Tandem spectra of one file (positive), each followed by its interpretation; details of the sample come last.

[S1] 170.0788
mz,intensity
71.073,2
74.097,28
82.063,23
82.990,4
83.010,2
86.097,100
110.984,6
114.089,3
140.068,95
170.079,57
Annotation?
The ion is C6H13NNaO3+. This ion alone may not settle the call. Estimated probability 0.98. Observed at 0.3 min.
Peaks: 170.079 precursor; 140.068 C5H11NNaO2+ (CH2O lost); 86.097 C5H12N+ (CHNaO3 lost); 82.063 C3H9NNa+ (C3H4O3 lost); 74.097 C4H12N+ (C2HNaO3 lost)

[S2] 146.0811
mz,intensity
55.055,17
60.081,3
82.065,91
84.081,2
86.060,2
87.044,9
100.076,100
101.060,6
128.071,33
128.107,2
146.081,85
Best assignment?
Ion C6H12NO3+, likely [M+H]+ of C6H11NO3; structure open. Class: Carboxylic acids and derivatives. Estimated probability 0.97. Observed at 0.3 min.
Peaks: 146.081 precursor; 128.071 C6H10NO2+ (H2O lost); 101.060 C5H9O2+ (CH3NO lost); 100.076 C5H10NO+ (CH2O2 lost); 87.044 C4H7O2+ (C2H5NO lost); 82.065 C5H8N+ (CH2O2 + H2O lost); 55.055 C4H7+ (C2H5NO3 lost)
Candidates for C6H11NO3 [M+H]+, with the chance of each: O=C(O)C1CC(O)CCN1: 0.18; O=C(O)C1CCC(O)CN1: 0.10; other: 0.72

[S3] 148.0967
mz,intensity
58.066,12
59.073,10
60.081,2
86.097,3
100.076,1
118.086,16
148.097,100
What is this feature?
The ion is C6H14NO3+. Class: Carboxylic acids and derivatives. Estimated probability 1.00. Observed at 0.3 min.
Peaks: 148.097 precursor; 118.086 C5H12NO2+ (CH2O lost); 100.076 C5H10NO+ (CH4O2 lost); 86.097 C5H12N+ (CH2O3 lost); 60.081 C3H10N+ (C3H4O3 lost); 58.066 C3H8N+ (C3H6O3 lost)

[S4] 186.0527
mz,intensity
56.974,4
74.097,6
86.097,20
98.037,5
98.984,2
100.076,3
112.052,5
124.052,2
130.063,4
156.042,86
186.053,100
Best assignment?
The ion is C6H13KNO3+. Class: Carboxylic acids and derivatives. This ion alone may not settle the call. Estimated probability 0.98. Observed at 0.3 min.
Peaks: 186.053 precursor; 156.042 C5H11KNO2+ (CH2O lost); 112.052 C4H11KN+ (C2H2O3 lost); 98.037 C3H9KN+ (C3H4O3 lost); 86.097 C5H12N+ (CHKO3 lost); 74.097 C4H12N+ (C2HKO3 lost); 56.974 H2KO+ (C6H11NO2 lost)

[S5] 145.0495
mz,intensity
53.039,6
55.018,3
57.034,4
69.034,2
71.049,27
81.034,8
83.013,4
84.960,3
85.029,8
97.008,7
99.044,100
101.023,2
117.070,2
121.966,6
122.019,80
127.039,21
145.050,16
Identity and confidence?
The ion is C6H9O4+. Estimated probability 1.00. Observed at 0.1 min.
Peaks: 145.050 precursor; 127.039 C6H7O3+ (H2O lost); 99.044 C5H7O2+ (CH2O2 lost); 85.029 C4H5O2+ (C2H4O2 lost); 81.034 C5H5O+ (CH2O2 + H2O lost); 71.049 C4H7O+ (C2H2O3 lost); 57.034 C3H5O+ (C3H4O3 lost); 53.039 C4H5+ (C2H4O4 lost)

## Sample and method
Source given for the study: environmental samples
Instrument: Q Exactive
Preparation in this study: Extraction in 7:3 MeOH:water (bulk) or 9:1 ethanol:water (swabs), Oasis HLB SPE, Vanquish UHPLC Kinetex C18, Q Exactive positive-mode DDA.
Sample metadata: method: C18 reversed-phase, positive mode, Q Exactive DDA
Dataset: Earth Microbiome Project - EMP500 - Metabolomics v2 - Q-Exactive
